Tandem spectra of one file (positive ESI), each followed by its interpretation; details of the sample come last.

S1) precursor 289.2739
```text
'57.0704' '10000' "C4H9+"
'58.0738' '454'
'71.0859' '8779' "C5H11+"
'72.0892' '484'
'85.1013' '5488' "C6H13+"
'86.1046' '355'
'89.0598' '6152'
'99.1168' '375'
'107.0703' '5732' "C4H11O3+"
'191.1795' '666' "C14H23+"
```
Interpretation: C17H37O3+; most likely C17H36O3 as [M+H]+. No structure assigned. Confidence 1.00. RT 287 s.
Candidates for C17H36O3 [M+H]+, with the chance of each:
2-(2-tridecoxyethoxy)ethanol, CCCCCCCCCCCCCOCCOCCO: 0.27
not listed: 0.73

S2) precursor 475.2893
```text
'57.0704' '1014' "C4H9+"
'89.0597' '318'
'95.0856' '323'
'97.0286' '338'
'101.0598' '587' "C5H9O2+"
'123.0076' '1715'
'141.0182' '6484' "C6H5O4+"
'142.0218' '409'
'159.0289' '4844' "C6H7O5+"
'163.0754' '467' "C10H11O2+"
'169.0132' '5811' "C7H5O5+"
'170.0164' '375'
'187.0237' '10000' "C7H7O6+"
'188.0271' '803'
'197.0073' '367'
'215.0186' '4695' "C8H7O7+"
'216.0218' '334'
'225.0757' '630' "C11H13O5+"
'243.0863' '1230' "C11H15O6+"
'271.0808' '2017'
'299.1487' '660' "C15H23O6+"
'447.3477' '346'
```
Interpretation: C24H43O9+; most likely C24H42O9 as [M+H]+. No structure assigned. Confidence 0.95. RT 290 s.

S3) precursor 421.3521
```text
'57.0704' '3093' "C4H9+"
'71.0859' '2888' "C5H11+"
'85.1013' '1959' "C6H13+"
'89.0598' '10000'
'90.0630' '318'
'133.0859' '4946'
'151.0966' '397'
'177.1122' '822'
'195.1227' '696' "C8H19O5+"
'239.1489' '1479' "C10H23O6+"
```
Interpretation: C23H49O6+; most likely C23H48O6 as [M+H]+. No structure assigned. Class: Organooxygen compounds. Confidence 0.99. RT 289 s.
Candidates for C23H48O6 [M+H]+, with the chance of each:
2-[2-[2-[2-(2-tridecoxyethoxy)ethoxy]ethoxy]ethoxy]ethanol, CCCCCCCCCCCCCOCCOCCOCCOCCOCCO: 0.48
not listed: 0.52

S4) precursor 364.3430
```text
'57.0704' '7861' "C4H9+"
'71.0859' '8892' "C5H11+"
'72.0892' '431'
'85.1013' '6260' "C6H13+"
'86.1046' '392'
'87.0442' '544' "C4H7O2+"
'89.0598' '8042'
'90.0630' '334'
'99.1169' '608' "C7H15+"
'103.0390' '632' "C4H7O3+"
'107.0703' '683' "C4H11O3+"
'113.1325' '312'
'119.0703' '464' "C5H11O3+"
'133.0860' '2352'
'147.0652' '327'
'151.0966' '10000' "C6H15O4+"
'152.1001' '682'
'347.3160' '2090' "C20H43O4+"
'348.3193' '604'
```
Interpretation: C20H46NO4+; most likely C20H42O4 as [M+NH4]+. No structure assigned. Confidence 0.99. RT 290 s.
Candidates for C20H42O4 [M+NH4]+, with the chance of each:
2-[2-(2-tetradecoxyethoxy)ethoxy]ethanol, CCCCCCCCCCCCCCOCCOCCOCCO: 0.44
not listed: 0.56

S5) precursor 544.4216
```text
'57.0704' '3450' "C4H9+"
'71.0859' '3333' "C5H11+"
'85.1013' '2118' "C6H13+"
'87.0442' '754' "C4H7O2+"
'89.0598' '10000'
'90.0632' '372'
'93.0699' '647' "C7H9+"
'99.1168' '341'
'121.0648' '4697' "C8H9O+"
'133.0859' '6255'
'134.0893' '374'
'135.0802' '376'
'147.0804' '826' "C10H11O+"
'149.0963' '418' "C10H13O+"
'163.1119' '354'
'165.0911' '3489' "C10H13O2+"
'166.0944' '323'
'177.1121' '1624'
'209.1174' '1523' "C12H17O3+"
'271.1537' '321'
'289.2519' '1157' "C20H33O+"
'333.2786' '1693'
'334.2829' '304'
'359.2065' '3364' "C18H31O7+"
'360.2103' '850'
'447.3452' '313'
'527.3948' '928' "C30H55O7+"
'528.3971' '392'
```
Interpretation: C30H58NO7+; most likely C30H54O7 as [M+NH4]+. No structure assigned. Class: Benzene and substituted derivatives. Confidence 1.00. RT 302 s.

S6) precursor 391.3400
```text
'57.0704' '8145' "C4H9+"
'59.0609' '3904'
'69.0703' '623' "C5H9+"
'71.0858' '8398' "C5H11+"
'72.0893' '355'
'83.0857' '536' "C6H11+"
'85.1013' '5166' "C6H13+"
'87.0441' '1550' "C4H7O2+"
'89.0598' '10000'
'99.1169' '418' "C7H15+"
'103.0389' '574'
'107.0705' '688' "C4H11O3+"
'133.0859' '4189'
'149.0234' '6255'
'150.0264' '431'
'151.0966' '932' "C6H15O4+"
'167.0341' '659'
'175.0965' '797'
'177.1122' '826'
'195.1227' '3960' "C8H19O5+"
'196.1266' '392'
'391.3413' '1021' "C22H47O5+ precursor"
```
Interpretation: Level 3: related to the [M+H]+ ion of 3,6,9,12-Tetraoxatetracosan-1-ol, CCCCCCCCCCCCOCCOCCOCCOCCO, with +C2H4 (+28.0313 Da). Formula C22H46O5, [M+H]+. Reads as C2H4 more (chain two carbons longer, or two methyls). Treat the relationship as a lead only. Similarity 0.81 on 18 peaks. RT 291 s.

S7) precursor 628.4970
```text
'57.0704' '4084' "C4H9+"
'69.0702' '470' "C5H9+"
'71.0859' '4846' "C5H11+"
'73.0651' '652' "C4H9O+"
'83.0857' '521' "C6H11+"
'85.1013' '3464' "C6H13+"
'87.0442' '1190' "C4H7O2+"
'89.0598' '10000' "C4H9O2+"
'90.0630' '330'
'97.1013' '348' "C7H13+"
'99.1168' '415' "C7H15+"
'103.0390' '2416'
'111.1169' '327' "C8H15+"
'113.1325' '323' "C8H17+"
'117.0910' '690' "C6H13O2+"
'131.0703' '417' "C6H11O3+"
'133.0859' '6348' "C6H13O3+"
'134.0893' '320'
'177.1122' '1908' "C8H17O4+"
'221.1384' '380' "C10H21O5+"
'447.3471' '309'
```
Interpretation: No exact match. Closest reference: Polidocanol, CCCCCCCCCCCCOCCOCCOCCOCCOCCOCCOCCOCCOCCO ([M+NH4]+ 600.4681), shifted by +28.0313 (+C2H4). That gives C32H66O10 ([M+NH4]+). Most simply C2H4 more (chain two carbons longer, or two methyls), position undetermined. The link is tentative. RT 284 s.

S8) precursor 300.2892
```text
'55.0548' '2593' "C4H7+"
'57.0704' '6094' "C4H9+"
'67.0545' '1432' "C5H7+"
'69.0702' '7437' "C5H9+"
'71.0859' '4097' "C5H11+"
'81.0701' '2844' "C6H9+"
'83.0857' '7612' "C6H11+"
'85.1013' '1848' "C6H13+"
'89.0597' '1810'
'93.0700' '1315' "C7H9+"
'95.0856' '3689' "C7H11+"
'97.0649' '1643' "C6H9O+"
'97.1013' '7407' "C7H13+"
'100.0756' '1259' "C5H10NO+"
'107.0857' '1505' "C8H11+"
'109.1012' '2131' "C8H13+"
'111.0803' '1017' "C7H11O+"
'111.1168' '3054' "C8H15+"
'114.0921' '1294' "C6H12NO+"
'121.1014' '1821' "C9H13+"
'123.1169' '1715' "C9H15+"
'133.0861' '1392'
'135.1170' '2047' "C10H15+"
'149.1327' '1154' "C11H17+"
'247.2424' '1349' "C18H31+"
'282.2788' '2130' "C18H36NO+"
'283.1741' '1160'
'300.2891' '10000' "C18H38NO2+ precursor"
```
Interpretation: The ion is C18H38NO2+. Class: Fatty Acyls. Confidence 1.00. RT 302 s.

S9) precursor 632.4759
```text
'57.0704' '3333' "C4H9+"
'69.0703' '372'
'71.0859' '2495' "C5H11+"
'85.1014' '1865' "C6H13+"
'87.0442' '1499' "C4H7O2+"
'89.0598' '10000'
'90.0633' '373'
'93.0698' '353' "C7H9+"
'95.0855' '356'
'121.0649' '2068' "C8H9O+"
'131.0703' '317' "C6H11O3+"
'133.0860' '5596'
'134.0893' '305'
'135.0803' '323' "C9H11O+"
'147.0803' '826' "C10H11O+"
'149.0963' '419' "C10H13O+"
'163.1119' '311' "C11H15O+"
'165.0912' '1641' "C10H13O2+"
'177.1124' '1578'
'209.1166' '619' "C12H17O3+"
'289.2521' '1371' "C20H33O+"
'333.2786' '1705' "C22H37O2+"
'334.2809' '580'
'447.2627' '401'
'447.3488' '439'
'615.4479' '308' "C34H63O9+"
```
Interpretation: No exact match. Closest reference: Nonoxynol-9, CCCCCCCCCc1ccc(OCCOCCOCCOCCOCCOCCOCCOCCOCCO)cc1 ([M+NH4]+ 634.4525), shifted by -1.9793 (+CH2 -O). Likely C34H62O9, observed as [M+NH4]+. The scaffold is a hypothesis. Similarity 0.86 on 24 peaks. RT 299 s.

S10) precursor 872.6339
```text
'55.0548' '445' "C4H7+"
'57.0704' '481' "C4H9+"
'69.0702' '615' "C5H9+"
'71.0859' '504' "C5H11+"
'81.0703' '439' "C6H9+"
'87.0443' '870' "C4H7O2+"
'89.0598' '4053' "C4H9O2+"
'95.0856' '506' "C7H11+"
'97.1012' '462' "C7H13+"
'109.1012' '522' "C8H13+"
'133.0860' '2263' "C6H13O3+"
'177.1120' '511' "C8H17O4+"
'309.2782' '10000' "C20H37O2+"
'310.2815' '1632'
```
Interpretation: C44H90NO15+; most likely C44H86O15 as [M+NH4]+. No structure assigned. Confidence 0.91. RT 315 s.
Candidates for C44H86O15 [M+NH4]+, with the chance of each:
CCCCCCCCC=CCCCCCCCC(=O)OCCOCCOCCOCCOCCOCCOCCOCCOCCOCCOCCOCCOCCO (in silico): 0.20
not listed: 0.80

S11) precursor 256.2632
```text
'55.0547' '102' "C4H7+"
'57.0704' '601' "C4H9+"
'69.0702' '254' "C5H9+"
'71.0858' '312' "C5H11+"
'74.0603' '249' "C3H8NO+"
'81.0700' '117' "C6H9+"
'83.0856' '211' "C6H11+"
'85.1014' '114' "C6H13+"
'88.0758' '1076' "C4H10NO+"
'89.0596' '62'
'93.0698' '64' "C7H9+"
'95.0856' '157' "C7H11+"
'97.0649' '81'
'97.1012' '126' "C7H13+"
'100.0754' '61' "C5H10NO+"
'102.0914' '549' "C5H12NO+"
'107.0854' '100' "C8H11+"
'109.1010' '88' "C8H13+"
'111.0804' '71'
'116.1069' '211' "C6H14NO+"
'121.1011' '89' "C9H13+"
'123.1165' '52' "C9H15+"
'125.0960' '57'
'130.1227' '86' "C7H16NO+"
'135.1166' '105'
'149.1325' '68'
'219.2112' '91'
'256.2634' '10000' "C16H34NO+ precursor"
```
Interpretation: Neutral formula C16H33NO ([M+H]+); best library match Palmitamide, SMILES C(CCCCCCCCCCC)CCCC(N)=O. Chain, branch and double-bond positions are not determined. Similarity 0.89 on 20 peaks. RT 298 s.

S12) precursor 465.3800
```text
'57.0704' '2983' "C4H9+"
'71.0858' '2935' "C5H11+"
'73.0651' '428' "C4H9O+"
'85.1013' '1949' "C6H13+"
'89.0598' '10000'
'90.0631' '346'
'133.0859' '4656'
'177.1122' '1110'
'239.1490' '576' "C10H23O6+"
'283.1746' '630' "C12H27O7+"
'421.3524' '326'
```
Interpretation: C25H53O7+; most likely C25H52O7 as [M+H]+. No structure assigned. Confidence 0.97. RT 288 s.
Candidates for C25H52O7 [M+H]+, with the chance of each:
CCCCCCCCCCCCCOCCOCCOCCOCCOCCOCCO: 0.30
CC(C)CCCCCCCCCCOCCOCCOCCOCCOCCOCCO: 0.12
not listed: 0.58

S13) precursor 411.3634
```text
'57.0704' '7007' "C4H9+"
'69.0702' '3767' "C5H9+"
'71.0858' '3298' "C5H11+"
'81.0701' '6338' "C6H9+"
'83.0858' '2593' "C6H11+"
'85.1015' '2191' "C6H13+"
'93.0696' '2144' "C7H9+"
'95.0856' '5020' "C7H11+"
'97.1011' '1888' "C7H13+"
'105.0696' '1855' "C8H9+"
'107.0854' '2490' "C8H11+"
'109.1014' '3318' "C8H13+"
'111.1168' '1753' "C8H15+"
'119.0856' '1683' "C9H11+"
'121.1014' '2189' "C9H13+"
'123.1168' '2180' "C9H15+"
'133.1011' '2236' "C10H13+"
'135.1168' '1743' "C10H15+"
'145.1013' '3425' "C11H13+"
'147.1166' '3054' "C11H15+"
'156.1382' '1892'
'157.1012' '4231' "C12H13+"
'159.1169' '5186' "C12H15+"
'173.1327' '1713' "C13H17+"
'175.1121' '3367' "C12H15O+"
'253.1954' '2036' "C19H25+"
'393.3543' '6533'
'411.3652' '10000' "C29H47O+ precursor"
```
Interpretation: The ion is C29H47O+. Class: Steroids and steroid derivatives. Confidence 1.00. RT 311 s.

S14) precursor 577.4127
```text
'57.0704' '404' "C4H9+"
'71.0858' '393'
'81.0701' '1664' "C6H9+"
'89.0599' '427'
'95.0856' '430' "C7H11+"
'397.3466' '10000' "C28H45O+"
'398.3501' '2852'
'415.3579' '609' "C28H47O2+"
```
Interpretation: C34H57O7+; most likely C34H56O7 as [M+H]+. No structure assigned. Confidence 0.96. RT 293 s.
Candidates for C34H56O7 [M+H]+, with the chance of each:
CC(C)C(C)CCC(C)C1CCC2C3C(=O)C=C4CC(OC5OC(CO)C(O)C(O)C5O)CCC4(C)C3CCC12C (in silico): 0.11
CC(C)C(C)CCC(C)C1CCC2C3CC=C4CC(OC5OC(CO)C(O)C(O)C5O)CCC4(C)C3C(=O)CC12C: 0.04
not listed: 0.85

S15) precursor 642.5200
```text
'57.0704' '2627' "C4H9+"
'59.0496' '723' "C3H7O+"
'69.0702' '404' "C5H9+"
'71.0859' '2554' "C5H11+"
'73.0651' '683' "C4H9O+"
'83.0858' '481' "C6H11+"
'85.1013' '1831' "C6H13+"
'87.0442' '804' "C4H7O2+"
'89.0598' '10000' "C4H9O2+"
'97.1012' '611' "C7H13+"
'117.0910' '881' "C6H13O2+"
'133.0859' '4949' "C6H13O3+"
'177.1123' '1595' "C8H17O4+"
'447.3492' '359'
```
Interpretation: C33H72NO10+; most likely C33H68O10 as [M+NH4]+. No structure assigned. Class: Organooxygen compounds. Confidence 0.98. RT 317 s.
Candidates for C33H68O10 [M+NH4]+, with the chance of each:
CCCCCCCCCCCCCCCOCCOCCOCCOCCOCCOCCOCCOCCOCCO: 0.30
not listed: 0.70

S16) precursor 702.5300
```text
'57.0704' '2622' "C4H9+"
'67.0545' '341'
'69.0702' '513' "C5H9+"
'71.0858' '2664' "C5H11+"
'73.0286' '388'
'73.0652' '750' "C4H9O+"
'81.0702' '387'
'83.0856' '544' "C6H11+"
'85.1013' '1805' "C6H13+"
'87.0442' '1630' "C4H7O2+"
'89.0598' '10000' "C4H9O2+"
'90.0632' '386'
'95.0855' '419' "C7H11+"
'97.1013' '777' "C7H13+"
'107.0856' '362'
'109.1012' '391'
'117.0915' '703' "C6H13O2+"
'125.0963' '869' "C8H13O+"
'131.0703' '367'
'133.0859' '4927' "C6H13O3+"
'177.1123' '1578' "C8H17O4+"
'189.1124' '591' "C9H17O4+"
'221.1385' '361'
'227.1280' '612' "C12H19O4+"
'447.3470' '562'
```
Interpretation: C35H76NO12+; most likely C35H72O12 as [M+NH4]+. No structure assigned. Class: Organooxygen compounds. Confidence 0.94. RT 291 s.
Candidates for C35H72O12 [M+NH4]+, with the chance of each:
CCCCCCCCCCCCCOCCOCCOCCOCCOCCOCCOCCOCCOCCOCCOCCO: 0.30
CC(C)CCCCCCCCCCOCCOCCOCCOCCOCCOCCOCCOCCOCCOCCOCCO: 0.08
not listed: 0.62

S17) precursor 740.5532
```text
'59.0496' '740' "C3H7O+"
'69.0702' '395'
'83.0857' '333'
'87.0442' '304'
'89.0598' '2520' "C4H9O2+"
'95.0856' '333'
'133.0859' '1437' "C6H13O3+"
'177.1123' '339'
'309.2781' '10000' "C20H37O2+"
'310.2815' '1971'
```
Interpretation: C38H78NO12+; most likely C38H74O12 as [M+NH4]+. No structure assigned. Confidence 0.99. RT 316 s.
Candidates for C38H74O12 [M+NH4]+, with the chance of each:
CCCCCCCCC=CCCCCCCCC(=O)OCCOCCOCCOCCOCCOCCOCCOCCOCCOCCO (in silico): 0.22
not listed: 0.78

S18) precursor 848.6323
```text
'57.0704' '3232' "C4H9+"
'69.0702' '368'
'71.0858' '3657' "C5H11+"
'73.0651' '995' "C4H9O+"
'83.0857' '302'
'85.1013' '2384' "C6H13+"
'87.0442' '1825' "C4H7O2+"
'89.0598' '10000' "C4H9O2+"
'90.0630' '330'
'97.1014' '338'
'99.1169' '401' "C7H15+"
'117.0910' '1058' "C6H13O2+"
'131.0703' '460' "C6H11O3+"
'133.0859' '5762' "C6H13O3+"
'175.0968' '300'
'177.1122' '1503' "C8H17O4+"
'447.3469' '438' "C28H47O4+"
```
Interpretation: C42H90NO15+; most likely C42H86O15 as [M+NH4]+. No structure assigned. Confidence 0.96. RT 290 s.
Candidates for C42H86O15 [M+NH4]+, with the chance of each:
CCCCCCCCCCCCCCOCCOCCOCCOCCOCCOCCOCCOCCOCCOCCOCCOCCOCCOCCO: 0.30
not listed: 0.70

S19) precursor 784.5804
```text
'69.0702' '366'
'81.0701' '335'
'83.0857' '314'
'89.0598' '2681' "C4H9O2+"
'95.0856' '359'
'133.0860' '1627' "C6H13O3+"
'177.1125' '383'
'309.2782' '10000' "C20H37O2+"
'310.2815' '1881'
```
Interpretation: C40H82NO13+; most likely C40H78O13 as [M+NH4]+. No structure assigned. Confidence 0.98. RT 315 s.
Candidates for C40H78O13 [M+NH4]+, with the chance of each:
CCCCCCCCC=CCCCCCCCC(=O)OCCOCCOCCOCCOCCOCCOCCOCCOCCOCCOCCO (in silico): 0.20
not listed: 0.80

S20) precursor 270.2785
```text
'55.0546' '349' "C4H7+"
'57.0704' '1381' "C4H9+"
'67.0546' '419' "C5H7+"
'69.0703' '739' "C5H9+"
'71.0858' '926' "C5H11+"
'81.0701' '687' "C6H9+"
'83.0857' '781' "C6H11+"
'85.0650' '150' "C5H9O+"
'85.1013' '735' "C6H13+"
'88.0759' '662' "C4H10NO+"
'93.0701' '239' "C7H9+"
'95.0855' '724' "C7H11+"
'97.0648' '182' "C6H9O+"
'97.1013' '495' "C7H13+"
'102.0912' '455' "C5H12NO+"
'107.0855' '629' "C8H11+"
'109.1014' '604' "C8H13+"
'111.1171' '201' "C8H15+"
'121.1014' '388' "C9H13+"
'123.1173' '174' "C9H15+"
'124.0872' '154'
'133.1015' '212'
'135.1169' '469' "C10H15+"
'137.1327' '170' "C10H17+"
'139.1113' '142' "C9H15O+"
'149.1326' '469'
'233.2268' '483'
'270.2792' '10000' "C17H36NO+ precursor"
```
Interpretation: Ion formula probably C17H36NO+. Confidence 0.81. RT 311 s.

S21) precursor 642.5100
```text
'57.0704' '4993' "C4H9+"
'69.0703' '542' "C5H9+"
'71.0858' '4929' "C5H11+"
'73.0287' '4009' "C3H5O2+"
'73.0650' '646' "C4H9O+"
'81.0702' '400' "C6H9+"
'83.0857' '530' "C6H11+"
'85.1013' '4036' "C6H13+"
'87.0441' '978' "C4H7O2+"
'89.0598' '10000' "C4H9O2+"
'90.0631' '320'
'95.0856' '358'
'97.1012' '464' "C7H13+"
'99.1168' '515' "C7H15+"
'103.0390' '511' "C4H7O3+"
'111.1170' '341'
'113.1324' '342'
'117.0909' '743' "C6H13O2+"
'131.0703' '349'
'133.0859' '6587' "C6H13O3+"
'177.1121' '2296' "C8H17O4+"
'221.1386' '480' "C10H21O5+"
'415.2527' '475' "C18H39O10+"
'447.3469' '530'
```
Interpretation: C33H72NO10+; most likely C33H68O10 as [M+NH4]+. No structure assigned. Confidence 0.99. RT 296 s.
Candidates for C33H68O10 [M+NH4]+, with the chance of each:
CCCCCCCCCCCCCCCOCCOCCOCCOCCOCCOCCOCCOCCOCCO: 0.30
not listed: 0.70

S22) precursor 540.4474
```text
'57.0704' '3020' "C4H9+"
'71.0858' '3325' "C5H11+"
'73.0651' '497' "C4H9O+"
'85.1013' '2284' "C6H13+"
'87.0442' '382'
'89.0598' '10000'
'90.0630' '357'
'97.1012' '337'
'99.1169' '360'
'117.0910' '475' "C6H13O2+"
'133.0859' '6030'
'134.0892' '344'
'177.1122' '1694'
'327.2010' '1194' "C14H31O8+"
'523.4204' '607' "C28H59O8+"
```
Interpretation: C28H62NO8+; most likely C28H58O8 as [M+NH4]+. No structure assigned. Confidence 0.98. RT 297 s.
Candidates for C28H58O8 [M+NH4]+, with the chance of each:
CCCCCCCCCCCCCCOCCOCCOCCOCCOCCOCCOCCO: 0.48
not listed: 0.52

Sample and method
Organism: Homo sapiens
Mass spectrometer: Q Exactive
Time: day 4
Material: arm skin swab
Extract: ethanol-water (9:1)
Method: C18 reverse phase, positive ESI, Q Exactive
Keywords: SEED, untargeted metabolomics, fecal
